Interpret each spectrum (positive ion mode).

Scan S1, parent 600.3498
>20%: m/z 295.169 [C20H23O2+]; 267.172 [C19H23O+]; 313.180 [C20H25O3+]; 277.157 [C20H21O+]; 337.179 [C22H25O3+]; 296.171; 151.111 [C10H15O+]; 355.190 [C22H27O4+]
5-20%: m/z 225.129 [C16H17O+]; 249.163 [C19H21+]; 314.184; 211.110 [C15H15O+]; 278.162; 253.122 [C17H17O2+]; 268.173; 239.106 [C16H15O2+]; 237.126 [C17H17O+]; 207.117 [C16H15+]
Annotation: Ion C34H50NO8+, likely [M+NH4]+ of C34H46O8; structure open. Likely class: Prenol lipids. Observed at 614 s.

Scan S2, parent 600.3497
>20%: m/z 295.168 [C20H23O2+]; 313.178 [C20H25O3+]; 267.173 [C19H23O+]; 277.157 [C20H21O+]; 151.111 [C10H15O+]
5-20%: m/z 296.171; 355.189 [C22H27O4+]; 249.163 [C19H21+]; 337.177 [C22H25O3+]; 237.124 [C17H17O+]; 253.121 [C17H17O2+]; 225.125 [C16H17O+]; 314.182; 211.111 [C15H15O+]; 268.174; 278.160; 239.102; 227.106 [C15H15O2+]
Annotation: Ion C34H50NO8+, likely [M+NH4]+ of C34H46O8; structure open. Likely class: Prenol lipids. Observed at 615 s.

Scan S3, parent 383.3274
>20%: m/z 383.330; 191.177 [C14H23+ (C13H20O lost)]; 365.319 [C27H41+ (H2O lost)]; 327.304 [C24H39+ (C3H4O lost)]; 165.124; 135.117 [C10H15+]; 203.178 [C15H23+ (C12H20O lost)]; 149.131 [C11H17+]; 161.132 [C12H17+]; 205.195 [C15H25+ (C12H18O lost)]
5-20%: m/z 121.102 [C9H13+]; 123.114; 189.160; 137.132 [C10H17+]; 159.117 [C12H15+]; 217.196 [C16H25+ (C11H18O lost)]; 177.125 [C12H17O+]; 243.208 [C18H27+ (C9H16O lost)]
Annotation: Ion formula C27H43O+; adduct and structure open. Observed at 631 s.

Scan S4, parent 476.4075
>20%: m/z 441.373 [C30H49O2+ (H2O + NH3 lost)]; 442.376; 191.179 [C14H23+]; 161.131 [C12H17+]; 459.383 [C30H51O3+ (NH3 lost)]
5-20%: m/z 135.116 [C10H15+]; 203.179 [C15H23+]; 147.118 [C11H15+]; 189.163 [C14H21+]; 149.133 [C11H17+]; 217.194 [C16H25+]; 175.148 [C13H19+]; 407.365; 163.147 [C12H19+]; 173.130 [C13H17+]; 95.086 [C7H11+]; 137.135; 297.256
Annotation: Ion formula C30H54NO3+; adduct and structure open. Observed at 639 s.

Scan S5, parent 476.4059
>20%: m/z 441.371 [C30H49O2+ (H2O + NH3 lost)]; 191.178 [C14H23+]; 442.374
5-20%: m/z 135.118 [C10H15+]; 203.175; 107.087; 161.132 [C12H17+]; 189.161 [C14H21+]; 137.133 [C10H17+]; 109.101 [C8H13+]; 149.131 [C11H17+]; 175.148 [C13H19+]; 121.101 [C9H13+]; 217.195 [C16H25+]; 459.378 [C30H51O3+ (NH3 lost)]; 123.118 [C9H15+]; 229.196 [C17H25+]; 163.149 [C12H19+]
Annotation: Ion C30H54NO3+, likely [M+NH4]+ of C30H50O3; structure open. Observed at 641 s.

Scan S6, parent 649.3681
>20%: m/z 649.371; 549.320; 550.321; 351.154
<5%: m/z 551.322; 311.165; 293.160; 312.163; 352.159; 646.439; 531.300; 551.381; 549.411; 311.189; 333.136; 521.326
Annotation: Not annotated. Observed at 651 s.

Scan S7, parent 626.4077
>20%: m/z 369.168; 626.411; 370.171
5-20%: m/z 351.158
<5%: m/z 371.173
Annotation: Not annotated. Observed at 660 s.

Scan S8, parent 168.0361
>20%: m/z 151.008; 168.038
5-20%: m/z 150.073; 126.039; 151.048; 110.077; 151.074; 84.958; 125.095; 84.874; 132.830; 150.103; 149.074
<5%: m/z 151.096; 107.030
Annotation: Not annotated. Observed at 664 s.

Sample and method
Source given for the study: eudicotyledons
MS platform: Maxis II q-TOF
Preparation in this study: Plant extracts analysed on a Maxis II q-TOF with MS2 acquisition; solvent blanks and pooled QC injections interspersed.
Study: Various plant parts
